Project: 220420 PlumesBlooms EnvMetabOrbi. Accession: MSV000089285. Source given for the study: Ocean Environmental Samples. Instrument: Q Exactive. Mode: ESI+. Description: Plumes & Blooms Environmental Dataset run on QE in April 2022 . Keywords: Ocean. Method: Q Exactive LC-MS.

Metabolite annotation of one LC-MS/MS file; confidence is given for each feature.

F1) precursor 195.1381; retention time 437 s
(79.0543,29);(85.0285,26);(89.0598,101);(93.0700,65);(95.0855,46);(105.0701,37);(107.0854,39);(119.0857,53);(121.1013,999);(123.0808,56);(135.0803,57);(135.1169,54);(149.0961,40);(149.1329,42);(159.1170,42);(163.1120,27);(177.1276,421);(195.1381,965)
The ion is C12H19O2+. Confidence 1.00.
Peaks: 93.0700 = C7H9+ (C5H10O2 lost); 95.0855 = C7H11+ (C5H8O2 lost); 119.0857 = C9H11+ (C3H8O2 lost); 121.1013 = C9H13+ (C3H6O2 lost); 123.0808 = C8H11O+ (C4H8O lost); 135.0803 = C9H11O+ (C3H8O lost); 135.1169 = C10H15+ (C2H4O2 lost); 149.1329 = C11H17+ (CH2O2 lost); 159.1170 = C12H15+ (2 H2O lost); 177.1276 = C12H17O+ (H2O lost); 195.1381 = precursor

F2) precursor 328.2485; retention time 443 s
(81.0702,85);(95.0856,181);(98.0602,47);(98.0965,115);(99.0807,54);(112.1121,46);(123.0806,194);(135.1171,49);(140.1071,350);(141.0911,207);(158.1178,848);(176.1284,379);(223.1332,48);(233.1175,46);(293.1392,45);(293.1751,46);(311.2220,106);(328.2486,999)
The ion is C18H34NO4+. Confidence 1.00.
Peaks: 81.0702 = C6H9+; 95.0856 = C7H11+; 98.0602 = C5H8NO+; 98.0965 = C6H12N+; 99.0807 = C6H11O+; 112.1121 = C7H14N+; 123.0806 = C8H11O+; 135.1171 = C10H15+ (C8H19NO4 lost); 140.1071 = C8H14NO+ (C10H20O3 lost); 141.0911 = C8H13O2+ (C10H21NO2 lost); 158.1178 = C8H16NO2+ (C10H18O2 lost); 176.1284 = C8H18NO3+ (C10H16O lost); 311.2220 = C18H31O4+ (NH3 lost); 328.2486 = precursor

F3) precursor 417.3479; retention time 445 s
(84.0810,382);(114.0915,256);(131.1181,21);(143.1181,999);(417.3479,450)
Formula only (level 4): C26H44N2O2, [M+H]+.
Peaks: 84.0810 = C5H10N+; 114.0915 = C6H12NO+; 143.1181 = C7H15N2O+; 417.3479 = precursor

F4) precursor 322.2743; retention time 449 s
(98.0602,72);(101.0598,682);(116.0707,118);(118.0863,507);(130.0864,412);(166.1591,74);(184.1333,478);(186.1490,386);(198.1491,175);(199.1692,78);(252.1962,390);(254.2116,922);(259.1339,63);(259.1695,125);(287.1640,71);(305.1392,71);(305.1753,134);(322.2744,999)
Ion C20H36NO2+, likely [M+H]+ of C20H35NO2; structure open. Confidence 0.89.
Peaks: 98.0602 = C5H8NO+; 101.0598 = C5H9O2+; 116.0707 = C5H10NO2+; 118.0863 = C5H12NO2+; 130.0864 = C6H12NO2+ (C14H24 lost); 166.1591 = C11H20N+ (C9H16O2 lost); 184.1333 = C10H18NO2+ (C10H18 lost); 186.1490 = C10H20NO2+ (C10H16 lost); 198.1491 = C11H20NO2+ (C9H16 lost); 199.1692 = C12H23O2+ (C8H13N lost); 252.1962 = C15H26NO2+ (C5H10 lost); 254.2116 = C15H28NO2+ (C5H8 lost); 322.2744 = precursor

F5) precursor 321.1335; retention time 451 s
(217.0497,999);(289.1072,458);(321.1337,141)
Ion C17H21O6+, likely [M+H]+ of C17H20O6; structure open. Confidence 0.94.
Peaks: 217.0497 = C12H9O4+ (C5H12O2 lost); 289.1072 = C16H17O5+ (CH4O lost); 321.1337 = precursor

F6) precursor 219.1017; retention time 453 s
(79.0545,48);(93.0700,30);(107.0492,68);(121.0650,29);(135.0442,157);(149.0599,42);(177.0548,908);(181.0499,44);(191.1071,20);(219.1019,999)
The ion is C13H15O3+. Confidence 1.00.
Peaks: 79.0545 = C6H7+ (C7H8O3 lost); 107.0492 = C7H7O+ (C6H8O2 lost); 135.0442 = C8H7O2+ (C5H8O lost); 149.0599 = C9H9O2+ (C4H6O lost); 177.0548 = C10H9O3+ (C3H6 lost); 219.1019 = precursor

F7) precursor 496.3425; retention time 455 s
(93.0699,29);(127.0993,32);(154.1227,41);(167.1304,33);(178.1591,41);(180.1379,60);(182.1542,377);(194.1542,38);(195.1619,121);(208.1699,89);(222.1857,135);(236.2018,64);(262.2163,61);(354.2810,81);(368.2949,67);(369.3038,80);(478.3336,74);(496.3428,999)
The ion is C31H46NO4+. Confidence 0.91.
Peaks: 93.0699 = C7H9+; 154.1227 = C9H16NO+; 178.1591 = C12H20N+; 180.1379 = C11H18NO+; 182.1542 = C11H20NO+; 194.1542 = C12H20NO+; 208.1699 = C13H22NO+; 222.1857 = C14H24NO+; 236.2018 = C15H26NO+; 262.2163 = C17H28NO+; 368.2949 = C25H38NO+ (C6H8O3 lost); 369.3038 = C25H39NO+•; 496.3428 = precursor

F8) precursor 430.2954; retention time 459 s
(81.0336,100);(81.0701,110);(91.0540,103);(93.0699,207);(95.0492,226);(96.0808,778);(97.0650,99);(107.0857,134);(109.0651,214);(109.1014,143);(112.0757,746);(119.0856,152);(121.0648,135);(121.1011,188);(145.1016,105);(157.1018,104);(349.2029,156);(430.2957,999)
The ion is C26H40NO4+. Confidence 1.00.
Peaks: 81.0336 = C5H5O+; 81.0701 = C6H9+; 91.0540 = C7H7+; 93.0699 = C7H9+; 95.0492 = C6H7O+; 96.0808 = C6H10N+; 97.0650 = C6H9O+; 107.0857 = C8H11+; 109.0651 = C7H9O+; 109.1014 = C8H13+; 112.0757 = C6H10NO+; 119.0856 = C9H11+; 121.0648 = C8H9O+; 121.1011 = C9H13+; 145.1016 = C11H13+; 157.1018 = C12H13+; 430.2957 = precursor

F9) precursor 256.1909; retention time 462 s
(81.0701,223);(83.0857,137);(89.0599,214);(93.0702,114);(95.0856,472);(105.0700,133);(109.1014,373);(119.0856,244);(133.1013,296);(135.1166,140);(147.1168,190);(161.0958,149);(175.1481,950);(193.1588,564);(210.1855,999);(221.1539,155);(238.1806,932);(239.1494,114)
Ion C14H26NO3+, likely [M+H]+ of C14H25NO3; structure open. Confidence 0.89.
Peaks: 81.0701 = C6H9+ (C8H17NO3 lost); 83.0857 = C6H11+ (C8H15NO3 lost); 93.0702 = C7H9+ (C7H17NO3 lost); 95.0856 = C7H11+ (C7H15NO3 lost); 105.0700 = C8H9+ (C6H17NO3 lost); 109.1014 = C8H13+ (C6H13NO3 lost); 119.0856 = C9H11+ (C5H15NO3 lost); 133.1013 = C10H13+ (C4H13NO3 lost); 135.1166 = C10H15+ (C4H11NO3 lost); 147.1168 = C11H15+ (C3H11NO3 lost); 161.0958 = C11H13O+ (C3H13NO2 lost); 175.1481 = C13H19+ (CH7NO3 lost); 193.1588 = C13H21O+ (CH5NO2 lost); 210.1855 = C13H24NO+ (CH2O2 lost); 221.1539 = C14H21O2+ (H2O + NH3 lost); 238.1806 = C14H24NO2+ (H2O lost)

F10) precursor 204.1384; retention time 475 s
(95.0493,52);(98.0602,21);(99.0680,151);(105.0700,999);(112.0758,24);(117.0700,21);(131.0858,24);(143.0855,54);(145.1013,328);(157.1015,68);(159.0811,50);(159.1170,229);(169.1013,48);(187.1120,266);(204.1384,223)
The ion is C13H18NO+. Confidence 1.00.
Peaks: 95.0493 = C6H7O+ (C7H11N lost); 105.0700 = C8H9+ (C5H9NO lost); 143.0855 = C11H11+ (C2H7NO lost); 145.1013 = C11H13+ (C2H5NO lost); 157.1015 = C12H13+ (CH5NO lost); 159.0811 = C11H11O+ (C2H7N lost); 159.1170 = C12H15+ (CH3NO lost); 169.1013 = C13H13+ (H2O + NH3 lost); 187.1120 = C13H15O+ (NH3 lost); 204.1384 = precursor

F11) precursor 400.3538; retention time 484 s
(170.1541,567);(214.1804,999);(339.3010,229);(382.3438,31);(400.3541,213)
Ion C22H46N3O3+, likely [M+H]+ of C22H45N3O3; structure open. Confidence 0.96.
Peaks: 170.1541 = C10H20NO+; 214.1804 = C12H24NO2+ (C10H22N2O lost); 339.3010 = C20H39N2O2+ (C2H7NO lost); 400.3541 = precursor
Structure candidates for C22H45N3O3 [M+H]+, most likely first: CCCCCCCC(=O)NCCN(CCO)CCNC(=O)CCCCCCC (21%); CCCCCCCC(=O)NCCNCCN(CCO)C(=O)CCCCCCC (in silico) (3%); not listed (76%)

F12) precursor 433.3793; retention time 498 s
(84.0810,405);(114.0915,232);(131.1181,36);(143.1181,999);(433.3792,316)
Level 4: C27H48N2O2 | [M+H]+.
Peaks: 84.0810 = C5H10N+; 114.0915 = C6H12NO+; 143.1181 = C7H15N2O+; 433.3792 = precursor

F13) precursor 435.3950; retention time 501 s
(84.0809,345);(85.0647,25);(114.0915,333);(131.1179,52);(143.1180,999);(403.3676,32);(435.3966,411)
Formula only (level 4): C27H50N2O2, [M+H]+.
Peaks: 84.0809 = C5H10N+; 114.0915 = C6H12NO+; 131.1179 = C6H15N2O+; 143.1180 = C7H15N2O+; 435.3966 = precursor

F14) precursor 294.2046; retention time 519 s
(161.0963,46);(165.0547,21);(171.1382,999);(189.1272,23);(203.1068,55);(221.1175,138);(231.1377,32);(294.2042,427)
Ion C15H29NNaO3+, likely [M+Na]+ of C15H29NO3; structure open. Another ion of the same compound would help confirm this. Confidence 0.92.
Peaks: 161.0963 = C11H13O+ (C4H16NNaO2 lost); 171.1382 = C10H19O2+ (C5H10NNaO lost); 294.2042 = precursor

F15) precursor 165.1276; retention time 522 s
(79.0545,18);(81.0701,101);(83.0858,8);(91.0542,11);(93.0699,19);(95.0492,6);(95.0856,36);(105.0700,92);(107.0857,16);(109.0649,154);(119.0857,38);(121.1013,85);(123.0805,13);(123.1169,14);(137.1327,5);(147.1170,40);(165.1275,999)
The ion is C11H17O+. Confidence 1.00.
Peaks: 79.0545 = C6H7+ (C5H10O lost); 81.0701 = C6H9+ (C5H8O lost); 83.0858 = C6H11+ (C5H6O lost); 91.0542 = C7H7+ (C4H10O lost); 93.0699 = C7H9+ (C4H8O lost); 95.0492 = C6H7O+ (C5H10 lost); 95.0856 = C7H11+ (C4H6O lost); 105.0700 = C8H9+ (C3H8O lost); 107.0857 = C8H11+ (C3H6O lost); 109.0649 = C7H9O+ (C4H8 lost); 119.0857 = C9H11+ (C2H6O lost); 121.1013 = C9H13+ (C2H4O lost); 123.0805 = C8H11O+ (C3H6 lost); 123.1169 = C9H15+ (C2H2O lost); 147.1170 = C11H15+ (H2O lost); 165.1275 = precursor

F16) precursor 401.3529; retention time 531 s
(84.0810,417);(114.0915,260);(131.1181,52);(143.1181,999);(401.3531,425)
Ion C26H45N2O+; neutral C26H44N2O, RDBE 6; structure open.
Peaks: 84.0810 = C5H10N+; 114.0915 = C6H12NO+; 131.1181 = C6H15N2O+; 143.1181 = C7H15N2O+; 401.3531 = precursor

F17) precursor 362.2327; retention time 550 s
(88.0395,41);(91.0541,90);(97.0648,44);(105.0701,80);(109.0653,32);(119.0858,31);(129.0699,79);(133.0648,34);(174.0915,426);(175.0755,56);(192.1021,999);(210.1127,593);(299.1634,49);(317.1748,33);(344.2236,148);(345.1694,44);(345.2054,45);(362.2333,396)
The ion is C21H32NO4+. Confidence 0.99.
Peaks: 88.0395 = C3H6NO2+; 91.0541 = C7H7+; 97.0648 = C6H9O+; 105.0701 = C8H9+; 129.0699 = C10H9+; 174.0915 = C11H12NO+ (C10H20O3 lost); 175.0755 = C11H11O2+ (C10H21NO2 lost); 192.1021 = C11H14NO2+ (C10H18O2 lost); 210.1127 = C11H16NO3+ (C10H16O lost); 345.2054 = C21H29O4+ (NH3 lost); 362.2333 = precursor

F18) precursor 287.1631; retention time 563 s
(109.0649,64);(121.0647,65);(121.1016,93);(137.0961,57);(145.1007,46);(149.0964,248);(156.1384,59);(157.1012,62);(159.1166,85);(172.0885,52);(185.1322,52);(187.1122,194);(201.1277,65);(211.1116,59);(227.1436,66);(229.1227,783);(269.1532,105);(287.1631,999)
The ion is C18H23O3+. Confidence 1.00.
Peaks: 109.0649 = C7H9O+ (C11H14O2 lost); 121.0647 = C8H9O+ (C10H14O2 lost); 121.1016 = C9H13+ (C9H10O3 lost); 137.0961 = C9H13O+ (C9H10O2 lost); 145.1007 = C11H13+ (C7H10O3 lost); 149.0964 = C10H13O+ (C8H10O2 lost); 157.1012 = C12H13+ (C6H10O3 lost); 159.1166 = C12H15+ (C6H8O3 lost); 185.1322 = C14H17+ (C4H6O3 lost); 187.1122 = C13H15O+ (C5H8O2 lost); 201.1277 = C14H17O+ (C4H6O2 lost); 211.1116 = C15H15O+ (C3H8O2 lost); 227.1436 = C16H19O+ (C2H4O2 lost); 229.1227 = C15H17O2+ (C3H6O lost); 269.1532 = C18H21O2+ (H2O lost); 287.1631 = precursor

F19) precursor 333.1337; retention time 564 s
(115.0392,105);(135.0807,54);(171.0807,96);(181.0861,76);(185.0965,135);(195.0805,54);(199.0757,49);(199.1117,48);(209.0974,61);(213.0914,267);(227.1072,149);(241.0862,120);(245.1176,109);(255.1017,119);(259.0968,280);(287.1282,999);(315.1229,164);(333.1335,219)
Ion C18H21O6+, likely [M+H]+ of C18H20O6; structure open. Confidence 0.90.
Peaks: 115.0392 = C5H7O3+; 135.0807 = C9H11O+ (C9H10O5 lost); 171.0807 = C12H11O+ (C6H10O5 lost); 181.0861 = C10H13O3+ (C8H8O3 lost); 185.0965 = C13H13O+ (C5H8O5 lost); 195.0805 = C14H11O+ (C4H10O5 lost); 199.0757 = C13H11O2+ (C5H10O4 lost); 199.1117 = C14H15O+ (C4H6O5 lost); 213.0914 = C14H13O2+ (C4H8O4 lost); 227.1072 = C15H15O2+ (C3H6O4 lost); 241.0862 = C15H13O3+ (C3H8O3 lost); 245.1176 = C15H17O3+ (C3H4O3 lost); 255.1017 = C16H15O3+ (C2H6O3 lost); 259.0968 = C15H15O4+ (C3H6O2 lost); 287.1282 = C17H19O4+ (CH2O2 lost); 315.1229 = C18H19O5+ (H2O lost); 333.1335 = precursor

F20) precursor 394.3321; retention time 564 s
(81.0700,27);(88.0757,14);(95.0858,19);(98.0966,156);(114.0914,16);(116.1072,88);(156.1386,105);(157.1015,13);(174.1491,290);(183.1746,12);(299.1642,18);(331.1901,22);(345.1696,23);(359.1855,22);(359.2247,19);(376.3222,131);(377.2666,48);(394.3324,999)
Tentative composition C24H44NO3+. Confidence 0.88.
Peaks: 81.0700 = C6H9+; 88.0757 = C4H10NO+; 95.0858 = C7H11+; 98.0966 = C6H12N+; 114.0914 = C6H12NO+; 116.1072 = C6H14NO+; 156.1386 = C9H18NO+; 157.1015 = C12H13+; 174.1491 = C9H20NO2+; 183.1746 = C12H23O+; 376.3222 = C24H42NO2+ (H2O lost); 394.3324 = precursor

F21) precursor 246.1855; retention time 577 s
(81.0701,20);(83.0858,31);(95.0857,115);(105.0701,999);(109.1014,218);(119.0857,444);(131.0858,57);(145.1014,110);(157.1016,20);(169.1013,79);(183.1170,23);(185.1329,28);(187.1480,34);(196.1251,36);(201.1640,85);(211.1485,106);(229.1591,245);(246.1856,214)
The ion is C16H24NO+. Confidence 1.00.
Peaks: 95.0857 = C7H11+ (C9H13NO lost); 105.0701 = C8H9+ (C8H15NO lost); 109.1014 = C8H13+ (C8H11NO lost); 119.0857 = C9H11+ (C7H13NO lost); 131.0858 = C10H11+ (C6H13NO lost); 145.1014 = C11H13+ (C5H11NO lost); 169.1013 = C13H13+ (C3H11NO lost); 201.1640 = C15H21+ (CH3NO lost); 211.1485 = C16H19+ (H2O + NH3 lost); 229.1591 = C16H21O+ (NH3 lost); 246.1856 = precursor

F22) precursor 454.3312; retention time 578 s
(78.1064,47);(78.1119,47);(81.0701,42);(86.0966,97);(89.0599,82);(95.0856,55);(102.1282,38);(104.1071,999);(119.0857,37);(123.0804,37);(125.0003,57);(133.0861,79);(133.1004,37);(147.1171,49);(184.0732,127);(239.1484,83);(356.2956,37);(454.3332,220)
Ion C22H49NO6P+, likely [M+H]+ of C22H48NO6P; structure open. Likely class: Glycerophospholipids. Confidence 0.93.
Peaks: 81.0701 = C6H9+; 86.0966 = C5H12N+; 95.0856 = C7H11+; 104.1071 = C5H14NO+; 125.0003 = C2H6O4P+; 147.1171 = C11H15+; 184.0732 = C5H15NO4P+; 454.3332 = precursor

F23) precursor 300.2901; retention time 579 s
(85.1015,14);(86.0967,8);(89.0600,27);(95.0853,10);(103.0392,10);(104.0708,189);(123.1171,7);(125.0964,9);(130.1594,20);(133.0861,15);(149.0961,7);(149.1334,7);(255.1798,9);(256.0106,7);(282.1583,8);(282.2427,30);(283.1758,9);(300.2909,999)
The ion is C18H38NO2+. Confidence 1.00.
Peaks: 85.1015 = C6H13+; 86.0967 = C5H12N+; 95.0853 = C7H11+; 104.0708 = C4H10NO2+ (C14H28 lost); 125.0964 = C8H13O+ (C10H25NO lost); 130.1594 = C8H20N+ (C10H18O2 lost); 300.2909 = precursor

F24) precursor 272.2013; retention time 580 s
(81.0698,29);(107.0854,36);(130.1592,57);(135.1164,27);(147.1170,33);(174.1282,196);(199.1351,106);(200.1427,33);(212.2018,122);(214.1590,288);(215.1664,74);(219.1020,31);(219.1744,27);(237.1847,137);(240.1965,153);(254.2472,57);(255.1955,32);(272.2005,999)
The ion is C18H26NO+. Confidence 0.95.
Peaks: 81.0698 = C6H9+ (C12H17NO lost); 107.0854 = C8H11+ (C10H15NO lost); 130.1592 = C8H20N+ (C10H6O lost); 135.1164 = C10H15+ (C8H11NO lost); 147.1170 = C11H15+ (C7H11NO lost); 174.1282 = C12H16N+ (C6H10O lost); 199.1351 = C14H17N+•; 200.1427 = C14H18N+ (C4H8O lost); 214.1590 = C15H20N+ (C3H6O lost); 215.1664 = C15H21N+•; 219.1744 = C15H23O+ (C3H3N lost); 272.2005 = precursor

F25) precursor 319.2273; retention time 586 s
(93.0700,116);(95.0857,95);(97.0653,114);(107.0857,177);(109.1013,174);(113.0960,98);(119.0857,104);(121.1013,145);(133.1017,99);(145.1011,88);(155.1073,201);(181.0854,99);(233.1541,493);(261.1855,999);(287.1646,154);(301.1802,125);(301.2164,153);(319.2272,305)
The ion is C20H31O3+. Confidence 1.00.
Peaks: 93.0700 = C7H9+; 95.0857 = C7H11+; 97.0653 = C6H9O+; 107.0857 = C8H11+; 109.1013 = C8H13+; 113.0960 = C7H13O+; 119.0857 = C9H11+; 121.1013 = C9H13+ (C11H18O3 lost); 133.1017 = C10H13+ (C10H18O3 lost); 145.1011 = C11H13+ (C9H18O3 lost); 155.1073 = C9H15O2+ (C11H16O lost); 181.0854 = C10H13O3+ (C10H18 lost); 233.1541 = C15H21O2+ (C5H10O lost); 261.1855 = C17H25O2+ (C3H6O lost); 301.2164 = C20H29O2+ (H2O lost); 319.2272 = precursor

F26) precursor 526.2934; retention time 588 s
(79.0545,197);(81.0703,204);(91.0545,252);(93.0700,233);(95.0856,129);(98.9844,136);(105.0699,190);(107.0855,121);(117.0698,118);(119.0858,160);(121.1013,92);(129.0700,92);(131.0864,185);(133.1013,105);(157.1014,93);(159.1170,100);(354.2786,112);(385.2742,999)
Fragments are those of a lysophosphatidylethanolamine. Mass fits LPE 22:6, C27H44NO7P, as [M+H]+.
Peaks: 79.0545 = C6H7+; 81.0703 = C6H9+; 91.0545 = C7H7+; 93.0700 = C7H9+; 95.0856 = C7H11+; 98.9844 = H4O4P+; 105.0699 = C8H9+; 107.0855 = C8H11+; 117.0698 = C9H9+; 119.0858 = C9H11+; 121.1013 = C9H13+; 129.0700 = C10H9+; 131.0864 = C10H11+; 133.1013 = C10H13+; 157.1014 = C12H13+; 159.1170 = C12H15+; 354.2786 = C24H36NO+ (C3H9O6P lost); 385.2742 = C25H37O3+ (C2H8NO4P lost)

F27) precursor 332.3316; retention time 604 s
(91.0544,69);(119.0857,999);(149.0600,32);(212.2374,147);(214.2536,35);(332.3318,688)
The ion is C23H42N+. Confidence 1.00.
Peaks: 91.0544 = C7H7+; 119.0857 = C9H11+; 212.2374 = C14H30N+ (C9H12 lost); 332.3318 = precursor

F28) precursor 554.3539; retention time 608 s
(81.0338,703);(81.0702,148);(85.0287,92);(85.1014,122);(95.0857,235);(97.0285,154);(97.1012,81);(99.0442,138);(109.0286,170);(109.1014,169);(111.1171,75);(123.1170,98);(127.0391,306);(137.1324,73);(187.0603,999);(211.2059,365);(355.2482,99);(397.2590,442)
Ion C26H52NO11+, likely [M+NH4]+ of C26H48O11; structure open. Confidence 0.99.
Peaks: 81.0338 = C5H5O+; 81.0702 = C6H9+; 85.0287 = C4H5O2+; 85.1014 = C6H13+; 95.0857 = C7H11+; 97.0285 = C5H5O2+; 97.1012 = C7H13+; 99.0442 = C5H7O2+; 109.0286 = C6H5O2+; 109.1014 = C8H13+; 111.1171 = C8H15+; 123.1170 = C9H15+; 127.0391 = C6H7O3+; 137.1324 = C10H17+; 187.0603 = C8H11O5+; 211.2059 = C14H27O+

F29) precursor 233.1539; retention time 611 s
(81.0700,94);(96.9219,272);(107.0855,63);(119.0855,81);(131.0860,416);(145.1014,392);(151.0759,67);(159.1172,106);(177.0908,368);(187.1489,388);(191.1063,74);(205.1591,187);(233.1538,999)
The ion is C15H21O2+. Confidence 1.00.
Peaks: 81.0700 = C6H9+ (C9H12O2 lost); 107.0855 = C8H11+ (C7H10O2 lost); 119.0855 = C9H11+ (C6H10O2 lost); 131.0860 = C10H11+ (C5H10O2 lost); 145.1014 = C11H13+ (C4H8O2 lost); 151.0759 = C9H11O2+ (C6H10 lost); 159.1172 = C12H15+ (C3H6O2 lost); 177.0908 = C11H13O2+ (C4H8 lost); 187.1489 = C14H19+ (CH2O2 lost); 191.1063 = C12H15O2+ (C3H6 lost); 205.1591 = C14H21O+ (CO lost); 233.1538 = precursor
Structure candidates for C15H20O2 [M+H]+, most likely first: Helenine, C=C1C(=O)OC2CC3(C)CCCC(C)C3=CC12 (30%); not listed (70%)
